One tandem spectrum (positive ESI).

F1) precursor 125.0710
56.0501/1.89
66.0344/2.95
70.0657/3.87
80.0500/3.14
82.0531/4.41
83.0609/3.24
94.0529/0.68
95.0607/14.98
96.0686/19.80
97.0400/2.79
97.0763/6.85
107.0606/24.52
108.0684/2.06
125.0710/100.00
Composition C6H9N2O+; not identified further. Confidence 1.00. RT 0.4 min.
Fragment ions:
  56.0501: C3H6N+ loss of C3H3NO
  66.0344: C4H4N+ loss of C2H5NO
  70.0657: C4H8N+ loss of C2HNO
  80.0500: C5H6N+ loss of CH3NO
  83.0609: C4H7N2+ loss of C2H2O
  95.0607: C5H7N2+ loss of CH2O
  97.0400: C4H5N2O+ loss of C2H4
  97.0763: C5H9N2+ loss of CO
  107.0606: C6H7N2+ loss of H2O
  125.0710: C6H9N2O+ (precursor)

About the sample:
Sample origin: Streptomyces sp.
Mass spectrometer: Q Exactive HF
Study: Tuebingen Natural Product discover Class
Repository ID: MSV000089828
